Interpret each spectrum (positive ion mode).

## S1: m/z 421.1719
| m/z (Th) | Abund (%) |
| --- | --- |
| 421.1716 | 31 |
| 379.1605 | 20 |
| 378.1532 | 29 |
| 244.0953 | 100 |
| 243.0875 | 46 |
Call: Likely formula C19H24N4O7 ([M+H]+, ion C19H25N4O7+). Estimated probability 0.92. Collision energy 27.5.
Structure candidates for C19H24N4O7 [M+H]+, most likely first: CC(=O)N1c2cc(C)c(C)cc2N(CC(O)C(O)C(O)CO)c2[nH]c(=O)[nH]c(=O)c21 (in silico) (20%) | other (80%)
Peaks: 378.1532: C17H22N4O6+• | 379.1605: C17H23N4O6+ (C2H2O lost) | 421.1716: precursor

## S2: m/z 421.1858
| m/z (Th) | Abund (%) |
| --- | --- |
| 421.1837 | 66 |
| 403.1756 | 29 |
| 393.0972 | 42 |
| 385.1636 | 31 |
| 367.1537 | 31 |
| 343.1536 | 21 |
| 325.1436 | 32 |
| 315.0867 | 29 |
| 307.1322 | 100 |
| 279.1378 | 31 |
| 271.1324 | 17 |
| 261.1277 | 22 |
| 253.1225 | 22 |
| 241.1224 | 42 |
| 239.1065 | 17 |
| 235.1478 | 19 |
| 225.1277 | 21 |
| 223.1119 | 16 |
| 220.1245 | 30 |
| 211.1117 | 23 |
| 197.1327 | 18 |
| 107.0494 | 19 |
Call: Likely formula C22H28O8 ([M+H]+, ion C22H29O8+). Estimated probability 0.92. Collision energy 27.5.
Peaks: 107.0494: C7H7O+ | 197.1327: C15H17+ | 211.1117: C15H15O+ | 220.1245: C17H16+• | 223.1119: C16H15O+ | 225.1277: C16H17O+ | 235.1478: C18H19+ | 239.1065: C16H15O2+ | 241.1224: C16H17O2+ | 253.1225: C17H17O2+ | 261.1277: C19H17O+ | 271.1324: C17H19O3+ | 279.1378: C19H19O2+ | 307.1322: C20H19O3+ | 325.1436: C20H21O4+ (C2H8O4 lost) | 343.1536: C20H23O5+ (C2H6O3 lost) | 367.1537: C22H23O5+ (3 H2O lost) | 403.1756: C22H27O7+ (H2O lost) | 421.1837: precursor

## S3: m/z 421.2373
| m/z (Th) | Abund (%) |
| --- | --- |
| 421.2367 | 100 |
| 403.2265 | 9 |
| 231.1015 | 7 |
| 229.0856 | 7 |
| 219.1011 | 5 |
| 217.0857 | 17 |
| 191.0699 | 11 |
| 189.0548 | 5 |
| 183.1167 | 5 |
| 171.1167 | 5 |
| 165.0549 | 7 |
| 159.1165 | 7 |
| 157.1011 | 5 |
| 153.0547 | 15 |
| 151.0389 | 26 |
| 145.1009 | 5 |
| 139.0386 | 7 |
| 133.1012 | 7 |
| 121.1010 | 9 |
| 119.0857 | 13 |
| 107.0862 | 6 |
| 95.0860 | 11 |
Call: Best ion formula, uncertain: C27H33O4+. Estimated probability 0.86. Collision energy 27.5.
Peaks: 95.0860: C7H11+ | 107.0862: C8H11+ | 119.0857: C9H11+ | 121.1010: C9H13+ | 133.1012: C10H13+ | 139.0386: C7H7O3+ | 145.1009: C11H13+ | 151.0389: C8H7O3+ | 153.0547: C8H9O3+ | 157.1011: C12H13+ | 159.1165: C12H15+ | 165.0549: C9H9O3+ | 171.1167: C13H15+ | 183.1167: C14H15+ | 189.0548: C11H9O3+ | 191.0699: C11H11O3+ | 217.0857: C13H13O3+ | 219.1011: C13H15O3+ | 229.0856: C14H13O3+ | 231.1015: C14H15O3+ | 403.2265: C27H31O3+ (H2O lost) | 421.2367: precursor

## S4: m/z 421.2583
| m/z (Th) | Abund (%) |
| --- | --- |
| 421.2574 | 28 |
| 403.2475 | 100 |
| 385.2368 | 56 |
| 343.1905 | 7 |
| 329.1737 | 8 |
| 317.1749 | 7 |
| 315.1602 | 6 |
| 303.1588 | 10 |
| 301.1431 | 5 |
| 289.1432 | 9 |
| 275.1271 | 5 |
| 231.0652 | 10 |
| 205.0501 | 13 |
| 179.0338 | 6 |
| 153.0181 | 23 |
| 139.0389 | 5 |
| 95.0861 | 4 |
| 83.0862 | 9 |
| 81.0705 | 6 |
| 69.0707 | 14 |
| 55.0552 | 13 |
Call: The ion is C24H37O6+. Estimated probability 1.00. Collision energy 27.5.
Peaks: 55.0552: C4H7+ | 69.0707: C5H9+ | 81.0705: C6H9+ | 83.0862: C6H11+ | 95.0861: C7H11+ | 139.0389: C7H7O3+ | 153.0181: C7H5O4+ | 179.0338: C9H7O4+ | 205.0501: C11H9O4+ | 231.0652: C13H11O4+ | 275.1271: C16H19O4+ | 289.1432: C17H21O4+ | 303.1588: C18H23O4+ | 317.1749: C19H25O4+ | 343.1905: C21H27O4+ (C3H10O2 lost) | 385.2368: C24H33O4+ (2 H2O lost) | 403.2475: C24H35O5+ (H2O lost) | 421.2574: precursor

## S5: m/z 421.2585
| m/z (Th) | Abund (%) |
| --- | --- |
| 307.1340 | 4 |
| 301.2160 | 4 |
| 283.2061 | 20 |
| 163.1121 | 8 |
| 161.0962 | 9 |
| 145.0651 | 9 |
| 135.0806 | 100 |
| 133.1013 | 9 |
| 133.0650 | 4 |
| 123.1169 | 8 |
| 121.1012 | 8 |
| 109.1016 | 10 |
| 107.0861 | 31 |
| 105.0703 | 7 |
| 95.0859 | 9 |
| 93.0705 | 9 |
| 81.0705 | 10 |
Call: Likely formula C24H36O6 ([M+H]+, ion C24H37O6+). Estimated probability 0.91. Collision energy 27.5.
Peaks: 81.0705: C6H9+ | 93.0705: C7H9+ | 95.0859: C7H11+ | 105.0703: C8H9+ | 107.0861: C8H11+ | 109.1016: C8H13+ | 121.1012: C9H13+ | 123.1169: C9H15+ | 133.0650: C9H9O+ | 133.1013: C10H13+ | 135.0806: C9H11O+ | 145.0651: C10H9O+ | 161.0962: C11H13O+ | 163.1121: C11H15O+ | 283.2061: C20H27O+ | 301.2160: C20H29O2+

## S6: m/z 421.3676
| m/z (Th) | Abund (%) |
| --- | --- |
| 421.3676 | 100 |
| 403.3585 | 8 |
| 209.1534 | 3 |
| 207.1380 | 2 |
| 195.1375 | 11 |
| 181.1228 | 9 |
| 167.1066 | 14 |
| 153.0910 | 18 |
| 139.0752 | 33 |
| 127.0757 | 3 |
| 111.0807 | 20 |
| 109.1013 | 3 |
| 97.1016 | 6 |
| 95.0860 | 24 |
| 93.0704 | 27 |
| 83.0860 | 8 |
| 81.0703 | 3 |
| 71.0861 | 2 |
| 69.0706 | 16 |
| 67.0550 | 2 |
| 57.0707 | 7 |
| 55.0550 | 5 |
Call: The ion is C27H49O3+. Estimated probability 0.99. Collision energy 27.5.
Peaks: 55.0550: C4H7+ | 57.0707: C4H9+ | 67.0550: C5H7+ | 69.0706: C5H9+ | 71.0861: C5H11+ | 81.0703: C6H9+ | 83.0860: C6H11+ | 93.0704: C7H9+ | 95.0860: C7H11+ | 97.1016: C7H13+ | 109.1013: C8H13+ | 111.0807: C7H11O+ | 127.0757: C7H11O2+ | 139.0752: C8H11O2+ | 153.0910: C9H13O2+ | 167.1066: C10H15O2+ | 181.1228: C11H17O2+ | 195.1375: C12H19O2+ | 207.1380: C13H19O2+ | 209.1534: C13H21O2+ | 403.3585: C27H47O2+ (H2O lost) | 421.3676: precursor

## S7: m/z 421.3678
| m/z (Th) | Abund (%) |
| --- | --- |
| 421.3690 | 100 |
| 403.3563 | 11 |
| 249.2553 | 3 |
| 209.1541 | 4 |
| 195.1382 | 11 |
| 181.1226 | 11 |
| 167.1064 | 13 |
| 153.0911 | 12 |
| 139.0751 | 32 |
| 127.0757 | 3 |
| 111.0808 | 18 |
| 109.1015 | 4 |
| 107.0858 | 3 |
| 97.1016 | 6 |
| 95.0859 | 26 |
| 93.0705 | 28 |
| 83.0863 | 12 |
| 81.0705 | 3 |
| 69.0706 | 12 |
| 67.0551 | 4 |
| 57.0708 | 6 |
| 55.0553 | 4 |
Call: The ion is C27H49O3+. Estimated probability 0.99. Collision energy 27.5.
Peaks: 57.0708: C4H9+ | 67.0551: C5H7+ | 69.0706: C5H9+ | 81.0705: C6H9+ | 83.0863: C6H11+ | 93.0705: C7H9+ | 95.0859: C7H11+ | 97.1016: C7H13+ | 107.0858: C8H11+ | 109.1015: C8H13+ | 111.0808: C7H11O+ | 127.0757: C7H11O2+ | 139.0751: C8H11O2+ | 153.0911: C9H13O2+ | 167.1064: C10H15O2+ | 181.1226: C11H17O2+ | 195.1382: C12H19O2+ | 209.1541: C13H21O2+ | 403.3563: C27H47O2+ (H2O lost) | 421.3690: precursor

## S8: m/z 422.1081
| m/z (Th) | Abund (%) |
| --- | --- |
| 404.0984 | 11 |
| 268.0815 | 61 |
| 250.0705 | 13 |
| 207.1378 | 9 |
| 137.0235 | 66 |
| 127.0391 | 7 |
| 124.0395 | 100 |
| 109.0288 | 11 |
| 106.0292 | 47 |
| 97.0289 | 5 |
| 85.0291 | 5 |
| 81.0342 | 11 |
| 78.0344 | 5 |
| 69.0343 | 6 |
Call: Likely formula C19H19NO10 ([M+H]+, ion C19H20NO10+). Estimated probability 0.99. Collision energy 27.5.
Peaks: 69.0343: C4H5O+ | 78.0344: C5H4N+ | 81.0342: C5H5O+ | 85.0291: C4H5O2+ | 97.0289: C5H5O2+ | 106.0292: C6H4NO+ | 109.0288: C6H5O2+ | 124.0395: C6H6NO2+ | 127.0391: C6H7O3+ | 137.0235: C7H5O3+ | 250.0705: C12H12NO5+ | 268.0815: C12H14NO6+ | 404.0984: C19H18NO9+ (H2O lost)

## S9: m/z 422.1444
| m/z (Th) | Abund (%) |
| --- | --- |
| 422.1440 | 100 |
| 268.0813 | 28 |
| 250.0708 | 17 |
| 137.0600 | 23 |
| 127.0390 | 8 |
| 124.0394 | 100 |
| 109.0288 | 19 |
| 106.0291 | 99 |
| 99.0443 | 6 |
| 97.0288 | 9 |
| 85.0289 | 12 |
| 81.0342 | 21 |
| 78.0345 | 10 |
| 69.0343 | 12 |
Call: The ion is C20H24NO9+. Likely class: Organooxygen compounds. Estimated probability 0.99. Collision energy 27.5.
Peaks: 69.0343: C4H5O+ | 78.0345: C5H4N+ | 81.0342: C5H5O+ | 85.0289: C4H5O2+ | 97.0288: C5H5O2+ | 99.0443: C5H7O2+ | 106.0291: C6H4NO+ | 109.0288: C6H5O2+ | 124.0394: C6H6NO2+ | 127.0390: C6H7O3+ | 137.0600: C8H9O2+ | 250.0708: C12H12NO5+ | 268.0813: C12H14NO6+ | 422.1440: precursor

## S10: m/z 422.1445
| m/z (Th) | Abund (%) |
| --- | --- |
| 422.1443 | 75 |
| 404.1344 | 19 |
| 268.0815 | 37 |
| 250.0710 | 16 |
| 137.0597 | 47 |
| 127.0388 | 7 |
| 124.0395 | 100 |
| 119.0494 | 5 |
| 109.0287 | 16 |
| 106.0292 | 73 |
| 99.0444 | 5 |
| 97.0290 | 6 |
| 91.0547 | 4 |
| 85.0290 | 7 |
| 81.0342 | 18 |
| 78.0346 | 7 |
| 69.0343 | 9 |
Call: The ion is C20H24NO9+. Likely class: Organooxygen compounds. Estimated probability 0.99. Collision energy 27.5.
Peaks: 69.0343: C4H5O+ | 78.0346: C5H4N+ | 81.0342: C5H5O+ | 85.0290: C4H5O2+ | 91.0547: C7H7+ | 97.0290: C5H5O2+ | 99.0444: C5H7O2+ | 106.0292: C6H4NO+ | 109.0287: C6H5O2+ | 119.0494: C8H7O+ | 124.0395: C6H6NO2+ | 127.0388: C6H7O3+ | 137.0597: C8H9O2+ | 250.0710: C12H12NO5+ | 268.0815: C12H14NO6+ | 404.1344: C20H22NO8+ (H2O lost) | 422.1443: precursor

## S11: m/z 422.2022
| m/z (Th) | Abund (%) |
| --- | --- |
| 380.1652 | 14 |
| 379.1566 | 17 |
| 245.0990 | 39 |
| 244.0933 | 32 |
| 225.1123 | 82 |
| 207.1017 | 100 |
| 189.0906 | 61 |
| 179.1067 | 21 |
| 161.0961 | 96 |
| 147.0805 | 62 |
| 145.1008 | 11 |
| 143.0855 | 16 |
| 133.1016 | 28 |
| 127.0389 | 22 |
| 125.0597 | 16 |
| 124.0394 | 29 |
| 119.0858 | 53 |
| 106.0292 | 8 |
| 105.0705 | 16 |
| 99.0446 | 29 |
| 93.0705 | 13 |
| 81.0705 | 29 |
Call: The ion is C18H32NO10+. Estimated probability 1.00. Collision energy 27.5.
Peaks: 81.0705: C6H9+ | 93.0705: C7H9+ | 99.0446: C5H7O2+ | 105.0705: C8H9+ | 119.0858: C9H11+ | 125.0597: C7H9O2+ | 127.0389: C6H7O3+ | 133.1016: C10H13+ | 143.0855: C11H11+ | 145.1008: C11H13+ | 147.0805: C10H11O+ | 161.0961: C11H13O+ | 179.1067: C11H15O2+ | 189.0906: C12H13O2+ | 207.1017: C12H15O3+ | 225.1123: C12H17O4+

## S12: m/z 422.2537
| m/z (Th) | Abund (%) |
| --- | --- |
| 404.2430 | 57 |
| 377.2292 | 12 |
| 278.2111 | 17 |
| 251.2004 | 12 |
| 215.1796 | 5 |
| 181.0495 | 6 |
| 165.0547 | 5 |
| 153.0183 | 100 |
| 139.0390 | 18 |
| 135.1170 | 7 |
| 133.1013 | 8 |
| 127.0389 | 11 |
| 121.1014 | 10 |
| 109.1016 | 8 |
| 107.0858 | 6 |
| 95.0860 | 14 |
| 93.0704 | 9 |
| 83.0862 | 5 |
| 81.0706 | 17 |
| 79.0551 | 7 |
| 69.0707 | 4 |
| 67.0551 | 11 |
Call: Likely formula C23H35NO6 ([M+H]+, ion C23H36NO6+). Estimated probability 0.84. Collision energy 27.5.
Peaks: 67.0551: C5H7+ | 69.0707: C5H9+ | 79.0551: C6H7+ | 81.0706: C6H9+ | 83.0862: C6H11+ | 93.0704: C7H9+ | 95.0860: C7H11+ | 107.0858: C8H11+ | 109.1016: C8H13+ | 121.1014: C9H13+ | 127.0389: C6H7O3+ | 133.1013: C10H13+ | 135.1170: C10H15+ | 139.0390: C7H7O3+ | 153.0183: C7H5O4+ | 165.0547: C9H9O3+ | 181.0495: C9H9O4+ | 215.1796: C16H23+ | 251.2004: C16H27O2+ | 278.2111: C17H28NO2+ | 404.2430: C23H34NO5+ (H2O lost)

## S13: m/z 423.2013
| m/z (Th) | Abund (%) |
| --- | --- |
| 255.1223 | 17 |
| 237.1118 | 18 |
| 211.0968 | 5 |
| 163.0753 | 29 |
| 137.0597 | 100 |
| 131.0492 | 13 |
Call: Best ion formula, uncertain: C22H31O8+. Estimated probability 0.83. Collision energy 27.5.
Peaks: 131.0492: C9H7O+ | 137.0597: C8H9O2+ | 163.0753: C10H11O2+ | 211.0968: C11H15O4+ | 237.1118: C13H17O4+ | 255.1223: C13H19O5+

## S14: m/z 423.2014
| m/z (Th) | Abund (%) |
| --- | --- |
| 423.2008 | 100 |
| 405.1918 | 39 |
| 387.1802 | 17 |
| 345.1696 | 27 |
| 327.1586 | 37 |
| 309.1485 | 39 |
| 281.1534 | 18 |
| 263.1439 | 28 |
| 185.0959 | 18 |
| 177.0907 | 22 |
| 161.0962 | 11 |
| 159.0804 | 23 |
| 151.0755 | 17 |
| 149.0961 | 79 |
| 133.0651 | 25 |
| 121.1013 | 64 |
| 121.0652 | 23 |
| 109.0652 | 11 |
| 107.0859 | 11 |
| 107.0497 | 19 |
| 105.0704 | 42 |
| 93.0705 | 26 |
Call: Likely formula C22H30O8 ([M+H]+, ion C22H31O8+). Estimated probability 0.84. Collision energy 27.5.
Peaks: 93.0705: C7H9+ | 105.0704: C8H9+ | 107.0497: C7H7O+ | 107.0859: C8H11+ | 109.0652: C7H9O+ | 121.0652: C8H9O+ | 121.1013: C9H13+ | 133.0651: C9H9O+ | 149.0961: C10H13O+ | 151.0755: C9H11O2+ | 159.0804: C11H11O+ | 161.0962: C11H13O+ | 177.0907: C11H13O2+ | 185.0959: C13H13O+ | 263.1439: C19H19O+ | 281.1534: C19H21O2+ | 309.1485: C20H21O3+ | 327.1586: C20H23O4+ (C2H8O4 lost) | 345.1696: C20H25O5+ (C2H6O3 lost) | 387.1802: C22H27O6+ (2 H2O lost) | 405.1918: C22H29O7+ (H2O lost) | 423.2008: precursor

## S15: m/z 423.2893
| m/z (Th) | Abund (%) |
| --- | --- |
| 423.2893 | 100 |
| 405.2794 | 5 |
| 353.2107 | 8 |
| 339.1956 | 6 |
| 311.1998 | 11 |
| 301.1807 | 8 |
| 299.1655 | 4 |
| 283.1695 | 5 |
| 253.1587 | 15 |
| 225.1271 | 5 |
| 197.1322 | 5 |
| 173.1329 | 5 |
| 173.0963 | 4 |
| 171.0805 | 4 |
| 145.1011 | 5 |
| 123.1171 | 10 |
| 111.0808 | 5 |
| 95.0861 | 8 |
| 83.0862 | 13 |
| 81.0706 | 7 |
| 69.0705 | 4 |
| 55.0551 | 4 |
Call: The ion is C28H39O3+. Estimated probability 0.98. Collision energy 27.5.
Peaks: 55.0551: C4H7+ | 69.0705: C5H9+ | 81.0706: C6H9+ | 83.0862: C6H11+ | 95.0861: C7H11+ | 111.0808: C7H11O+ | 123.1171: C9H15+ | 145.1011: C11H13+ | 171.0805: C12H11O+ | 173.0963: C12H13O+ | 173.1329: C13H17+ | 197.1322: C15H17+ | 225.1271: C16H17O+ | 253.1587: C18H21O+ | 283.1695: C19H23O2+ | 301.1807: C19H25O3+ | 311.1998: C21H27O2+ | 339.1956: C22H27O3+ (C6H12 lost) | 353.2107: C23H29O3+ (C5H10 lost) | 405.2794: C28H37O2+ (H2O lost) | 423.2893: precursor

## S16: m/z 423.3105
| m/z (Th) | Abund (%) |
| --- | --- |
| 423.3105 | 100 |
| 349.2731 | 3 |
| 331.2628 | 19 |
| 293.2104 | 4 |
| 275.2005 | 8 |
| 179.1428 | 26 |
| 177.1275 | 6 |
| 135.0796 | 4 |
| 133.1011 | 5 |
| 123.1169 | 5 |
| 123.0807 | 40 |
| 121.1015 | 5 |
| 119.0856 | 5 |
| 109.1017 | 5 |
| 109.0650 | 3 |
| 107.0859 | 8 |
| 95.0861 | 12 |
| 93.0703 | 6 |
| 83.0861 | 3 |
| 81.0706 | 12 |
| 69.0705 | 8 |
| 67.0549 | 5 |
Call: Likely formula C25H42O5 ([M+H]+, ion C25H43O5+). Estimated probability 0.82. Collision energy 27.5.
Structure candidates for C25H42O5 [M+H]+, most likely first: CCCCCc1oc(C=CCCCCCCCCC(=O)OCC(O)CO)c(C)c1C (in silico) (16%) | other (84%)
Peaks: 67.0549: C5H7+ | 69.0705: C5H9+ | 81.0706: C6H9+ | 83.0861: C6H11+ | 93.0703: C7H9+ | 95.0861: C7H11+ | 107.0859: C8H11+ | 109.0650: C7H9O+ | 109.1017: C8H13+ | 119.0856: C9H11+ | 121.1015: C9H13+ | 123.0807: C8H11O+ | 123.1169: C9H15+ | 133.1011: C10H13+ | 135.0796: C9H11O+ | 177.1275: C12H17O+ | 179.1428: C12H19O+ | 275.2005: C18H27O2+ | 293.2104: C18H29O3+ | 331.2628: C22H35O2+ (C3H8O3 lost) | 349.2731: C22H37O3+ (C3H6O2 lost) | 423.3105: precursor

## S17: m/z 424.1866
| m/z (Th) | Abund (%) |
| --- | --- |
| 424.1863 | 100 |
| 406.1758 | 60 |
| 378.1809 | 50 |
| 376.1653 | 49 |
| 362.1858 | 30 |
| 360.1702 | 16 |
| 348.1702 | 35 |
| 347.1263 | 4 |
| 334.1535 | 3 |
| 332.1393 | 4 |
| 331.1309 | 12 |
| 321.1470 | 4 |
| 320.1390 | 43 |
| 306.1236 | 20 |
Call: Best ion formula, uncertain: C23H26N3O5+. Estimated probability 0.80. Collision energy 27.5.
Peaks: 306.1236: C18H16N3O2+ | 320.1390: C19H18N3O2+ | 331.1309: C20H17N3O2+• | 332.1393: C20H18N3O2+ (C3H8O3 lost) | 348.1702: C21H22N3O2+ (C2H4O3 lost) | 360.1702: C22H22N3O2+ (CH2O2 + H2O lost) | 362.1858: C22H24N3O2+ (CH2O3 lost) | 376.1653: C22H22N3O3+ (CH4O2 lost) | 378.1809: C22H24N3O3+ (CH2O2 lost) | 406.1758: C23H24N3O4+ (H2O lost) | 424.1863: precursor

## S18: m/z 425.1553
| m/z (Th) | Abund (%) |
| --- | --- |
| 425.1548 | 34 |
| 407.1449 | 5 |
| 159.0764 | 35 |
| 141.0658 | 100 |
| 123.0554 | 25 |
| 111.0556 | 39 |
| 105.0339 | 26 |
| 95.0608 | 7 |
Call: Best formula C19H24N2O9 as [M+H]+; not identified further. Collision energy 27.5.
Peaks: 95.0608: C5H7N2+ | 105.0339: C7H5O+ | 111.0556: C5H7N2O+ | 123.0554: C6H7N2O+ | 141.0658: C6H9N2O2+ | 159.0764: C6H11N2O3+ | 407.1449: C19H23N2O8+ (H2O lost) | 425.1548: precursor

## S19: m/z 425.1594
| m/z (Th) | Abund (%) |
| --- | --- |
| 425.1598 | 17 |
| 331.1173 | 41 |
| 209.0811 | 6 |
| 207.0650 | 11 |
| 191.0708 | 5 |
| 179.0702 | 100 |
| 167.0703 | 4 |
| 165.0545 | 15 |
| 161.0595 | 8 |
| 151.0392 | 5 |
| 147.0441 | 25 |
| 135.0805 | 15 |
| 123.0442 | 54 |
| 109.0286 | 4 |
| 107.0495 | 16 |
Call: Best ion formula, uncertain: C24H25O7+. Estimated probability 0.85. Collision energy 27.5.
Peaks: 107.0495: C7H7O+ | 109.0286: C6H5O2+ | 123.0442: C7H7O2+ | 135.0805: C9H11O+ | 147.0441: C9H7O2+ | 151.0392: C8H7O3+ | 161.0595: C10H9O2+ | 165.0545: C9H9O3+ | 167.0703: C9H11O3+ | 179.0702: C10H11O3+ | 191.0708: C11H11O3+ | 207.0650: C11H11O4+ | 209.0811: C11H13O4+ | 331.1173: C18H19O6+ (C6H6O lost) | 425.1598: precursor

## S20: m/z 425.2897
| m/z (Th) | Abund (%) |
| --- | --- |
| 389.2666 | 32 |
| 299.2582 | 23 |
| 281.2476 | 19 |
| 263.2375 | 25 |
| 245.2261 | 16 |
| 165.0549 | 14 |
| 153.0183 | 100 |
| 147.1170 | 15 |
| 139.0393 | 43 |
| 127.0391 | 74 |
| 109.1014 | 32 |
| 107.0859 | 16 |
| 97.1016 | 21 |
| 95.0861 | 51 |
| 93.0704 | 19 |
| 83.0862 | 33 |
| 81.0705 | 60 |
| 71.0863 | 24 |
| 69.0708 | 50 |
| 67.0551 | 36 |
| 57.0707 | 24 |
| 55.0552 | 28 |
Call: Likely formula C24H40O6 ([M+H]+, ion C24H41O6+). Estimated probability 0.98. Collision energy 27.5.
Structure candidates for C24H40O6 [M+H]+, most likely first: 12,14-dihydroxy-1-(2,4,6-trihydroxyphenyl)octadecan-1-one, CCCCC(O)CC(O)CCCCCCCCCCC(=O)c1c(O)cc(O)cc1O (15%) | other (85%)
Peaks: 55.0552: C4H7+ | 57.0707: C4H9+ | 67.0551: C5H7+ | 69.0708: C5H9+ | 71.0863: C5H11+ | 81.0705: C6H9+ | 83.0862: C6H11+ | 93.0704: C7H9+ | 95.0861: C7H11+ | 97.1016: C7H13+ | 107.0859: C8H11+ | 109.1014: C8H13+ | 127.0391: C6H7O3+ | 139.0393: C7H7O3+ | 147.1170: C11H15+ | 153.0183: C7H5O4+ | 165.0549: C9H9O3+ | 245.2261: C18H29+ | 263.2375: C18H31O+ | 281.2476: C18H33O2+ | 299.2582: C18H35O3+

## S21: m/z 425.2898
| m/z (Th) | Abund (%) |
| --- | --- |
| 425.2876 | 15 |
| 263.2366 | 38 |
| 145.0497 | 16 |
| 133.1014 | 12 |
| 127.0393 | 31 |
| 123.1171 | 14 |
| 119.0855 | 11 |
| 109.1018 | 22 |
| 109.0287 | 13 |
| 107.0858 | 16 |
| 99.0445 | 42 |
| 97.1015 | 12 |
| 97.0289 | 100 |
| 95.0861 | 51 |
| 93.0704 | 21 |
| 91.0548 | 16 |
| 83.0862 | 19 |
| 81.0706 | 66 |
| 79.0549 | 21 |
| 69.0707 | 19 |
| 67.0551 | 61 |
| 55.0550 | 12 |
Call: The ion is C24H41O6+. Estimated probability 1.00. Collision energy 27.5.
Peaks: 55.0550: C4H7+ | 67.0551: C5H7+ | 69.0707: C5H9+ | 79.0549: C6H7+ | 81.0706: C6H9+ | 83.0862: C6H11+ | 91.0548: C7H7+ | 93.0704: C7H9+ | 95.0861: C7H11+ | 97.0289: C5H5O2+ | 97.1015: C7H13+ | 99.0445: C5H7O2+ | 107.0858: C8H11+ | 109.0287: C6H5O2+ | 109.1018: C8H13+ | 119.0855: C9H11+ | 123.1171: C9H15+ | 127.0393: C6H7O3+ | 133.1014: C10H13+ | 145.0497: C6H9O4+ | 263.2366: C18H31O+ | 425.2876: precursor

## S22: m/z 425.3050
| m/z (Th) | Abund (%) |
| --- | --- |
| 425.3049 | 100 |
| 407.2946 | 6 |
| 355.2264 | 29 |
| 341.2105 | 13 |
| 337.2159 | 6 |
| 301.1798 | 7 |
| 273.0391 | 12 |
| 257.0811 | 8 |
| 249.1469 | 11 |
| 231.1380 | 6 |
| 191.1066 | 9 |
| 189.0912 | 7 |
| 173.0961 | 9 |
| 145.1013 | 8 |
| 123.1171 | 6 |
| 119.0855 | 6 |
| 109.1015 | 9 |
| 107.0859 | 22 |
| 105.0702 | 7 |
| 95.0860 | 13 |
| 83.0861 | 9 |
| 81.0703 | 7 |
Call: The ion is C28H41O3+. Estimated probability 0.98. Collision energy 27.5.
Peaks: 81.0703: C6H9+ | 83.0861: C6H11+ | 95.0860: C7H11+ | 105.0702: C8H9+ | 107.0859: C8H11+ | 109.1015: C8H13+ | 119.0855: C9H11+ | 123.1171: C9H15+ | 145.1013: C11H13+ | 173.0961: C12H13O+ | 189.0912: C12H13O2+ | 191.1066: C12H15O2+ | 231.1380: C15H19O2+ | 301.1798: C19H25O3+ | 337.2159: C23H29O2+ (C5H12O lost) | 341.2105: C22H29O3+ (C6H12 lost) | 355.2264: C23H31O3+ (C5H10 lost) | 407.2946: C28H39O2+ (H2O lost) | 425.3049: precursor

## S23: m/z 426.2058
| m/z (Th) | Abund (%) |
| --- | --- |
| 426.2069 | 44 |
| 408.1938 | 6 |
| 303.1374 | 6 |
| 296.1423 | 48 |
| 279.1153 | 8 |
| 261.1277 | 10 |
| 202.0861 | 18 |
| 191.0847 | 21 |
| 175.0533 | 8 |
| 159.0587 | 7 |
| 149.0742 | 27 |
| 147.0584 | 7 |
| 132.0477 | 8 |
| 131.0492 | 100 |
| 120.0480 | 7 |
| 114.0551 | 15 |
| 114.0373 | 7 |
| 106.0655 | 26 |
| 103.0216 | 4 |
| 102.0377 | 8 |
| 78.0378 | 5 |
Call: Likely formula C20H31N3O5S ([M+H]+, ion C20H32N3O5S+). Likely class: Carboxylic acids and derivatives. Estimated probability 0.99. Collision energy 27.5.
Structure candidates for C20H31N3O5S [M+H]+, most likely first: CC(C)(CO)C(O)C(=O)NCCC(=O)NCCSC(=O)CC(N)c1ccccc1 (in silico) (23%) | other (77%)
Peaks: 78.0378: C2H8NS+ | 102.0377: C4H8NS+ | 103.0216: C4H7OS+ | 106.0655: C7H8N+ | 114.0373: C5H8NS+ | 114.0551: C5H8NO2+ | 120.0480: C4H10NOS+ | 131.0492: C9H7O+ | 132.0477: C5H10NOS+ | 147.0584: C5H11N2OS+ | 149.0742: C5H13N2OS+ | 159.0587: C6H11N2OS+ | 175.0533: C6H11N2O2S+ | 191.0847: C7H15N2O2S+ | 202.0861: C12H12NO2+ | 296.1423: C14H22N3O2S+ | 303.1374: C13H23N2O4S+ | 426.2069: precursor

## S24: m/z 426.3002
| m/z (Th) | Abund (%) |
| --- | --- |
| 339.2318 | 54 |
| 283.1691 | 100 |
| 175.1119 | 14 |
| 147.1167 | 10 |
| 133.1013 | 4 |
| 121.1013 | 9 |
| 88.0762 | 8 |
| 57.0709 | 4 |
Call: The ion is C27H40NO3+. Likely class: Benzene and substituted derivatives. Estimated probability 0.99. Collision energy 27.5.
Peaks: 57.0709: C4H9+ | 88.0762: C4H10NO+ | 121.1013: C9H13+ | 133.1013: C10H13+ | 147.1167: C11H15+ | 175.1119: C12H15O+ | 283.1691: C19H23O2+ | 339.2318: C23H31O2+ (C4H9NO lost)

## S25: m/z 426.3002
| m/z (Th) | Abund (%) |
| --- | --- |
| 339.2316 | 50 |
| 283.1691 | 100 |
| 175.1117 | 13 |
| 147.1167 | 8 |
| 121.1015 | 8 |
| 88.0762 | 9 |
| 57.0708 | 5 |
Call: The ion is C27H40NO3+. Likely class: Benzene and substituted derivatives. Estimated probability 0.99. Collision energy 27.5.
Peaks: 57.0708: C4H9+ | 88.0762: C4H10NO+ | 121.1015: C9H13+ | 147.1167: C11H15+ | 175.1117: C12H15O+ | 283.1691: C19H23O2+ | 339.2316: C23H31O2+ (C4H9NO lost)

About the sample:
Source given for the study: Taxus wallichiana var. chinensis
Mass spectrometer: Q Exactive
Dataset: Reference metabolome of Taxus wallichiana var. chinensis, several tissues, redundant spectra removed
